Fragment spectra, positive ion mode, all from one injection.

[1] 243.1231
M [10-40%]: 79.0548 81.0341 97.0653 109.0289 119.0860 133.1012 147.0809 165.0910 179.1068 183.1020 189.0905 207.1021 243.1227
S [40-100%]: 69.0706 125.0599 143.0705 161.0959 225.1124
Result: The ion is C12H19O5+. Eluted at 2.6 min.
Fragment ions: 69.0706 C5H9+ (C7H10O5 lost); 79.0548 C6H7+ (C6H12O5 lost); 81.0341 C5H5O+ (C7H14O4 lost); 97.0653 C6H9O+ (C6H10O4 lost); 109.0289 C6H5O2+ (C6H14O3 lost); 119.0860 C9H11+ (C3H8O5 lost); 125.0599 C7H9O2+ (C5H10O3 lost); 133.1012 C10H13+ (C2H6O5 lost); 143.0705 C7H11O3+ (C5H8O2 lost); 147.0809 C10H11O+ (C2H8O4 lost); 161.0959 C11H13O+ (CH6O4 lost); 165.0910 C10H13O2+ (C2H6O3 lost); 179.1068 C11H15O2+ (CH2O2 + H2O lost); 183.1020 C10H15O3+ (C2H4O2 lost); 189.0905 C12H13O2+ (3 H2O lost); 207.1021 C12H15O3+ (2 H2O lost); 225.1124 C12H17O4+ (H2O lost); 243.1227 C12H19O5+ (precursor)

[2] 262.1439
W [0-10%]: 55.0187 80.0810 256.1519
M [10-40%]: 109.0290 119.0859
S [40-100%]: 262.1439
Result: The ion is C15H20NO3+. Eluted at 2.8 min.
Fragment ions: 55.0187 C3H3O+; 109.0290 C6H5O2+ (C9H15NO lost); 119.0859 C9H11+ (C6H9NO3 lost); 262.1439 C15H20NO3+ (precursor)

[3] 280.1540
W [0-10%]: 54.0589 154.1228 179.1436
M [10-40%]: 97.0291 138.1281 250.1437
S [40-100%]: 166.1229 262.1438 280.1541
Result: The ion is C15H22NO4+. Eluted at 2.8 min.
Fragment ions: 97.0291 C5H5O2+ (C10H17NO2 lost); 138.1281 C9H16N+ (C6H6O4 lost); 154.1228 C9H16NO+ (C6H6O3 lost); 166.1229 C10H16NO+ (C5H6O3 lost); 179.1436 C12H19O+ (C3H3NO3 lost); 250.1437 C14H20NO3+ (CH2O lost); 262.1438 C15H20NO3+ (H2O lost); 280.1541 C15H22NO4+ (precursor)

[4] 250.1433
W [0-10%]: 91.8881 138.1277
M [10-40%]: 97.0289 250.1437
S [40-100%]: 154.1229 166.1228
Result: The ion is C14H20NO3+. Eluted at 2.9 min.
Fragment ions: 97.0289 C5H5O2+ (C9H15NO lost); 138.1277 C9H16N+ (C5H4O3 lost); 154.1229 C9H16NO+ (C5H4O2 lost); 166.1228 C10H16NO+ (C4H4O2 lost); 250.1437 C14H20NO3+ (precursor)

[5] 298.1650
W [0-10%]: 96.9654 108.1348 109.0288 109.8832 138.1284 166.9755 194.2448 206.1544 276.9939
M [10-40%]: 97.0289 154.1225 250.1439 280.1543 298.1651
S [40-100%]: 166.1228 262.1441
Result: The ion is C15H24NO5+. Eluted at 2.9 min.
Fragment ions: 97.0289 C5H5O2+; 154.1225 C9H16NO+ (C6H8O4 lost); 166.1228 C10H16NO+ (C5H8O4 lost); 250.1439 C14H20NO3+ (CH4O2 lost); 262.1441 C15H20NO3+ (2 H2O lost); 280.1543 C15H22NO4+ (H2O lost); 298.1651 C15H24NO5+ (precursor)

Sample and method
Organism: Homo sapiens
Instrument: Q Exactive
Preparation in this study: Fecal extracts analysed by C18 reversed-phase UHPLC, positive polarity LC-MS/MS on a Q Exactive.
Material: feces
Method: C18 RP-UHPLC, positive LC-MS/MS, Q Exactive
Time: day 03
Title: SEED - Hyperbaric Follow-Up Nov 2020
MassIVE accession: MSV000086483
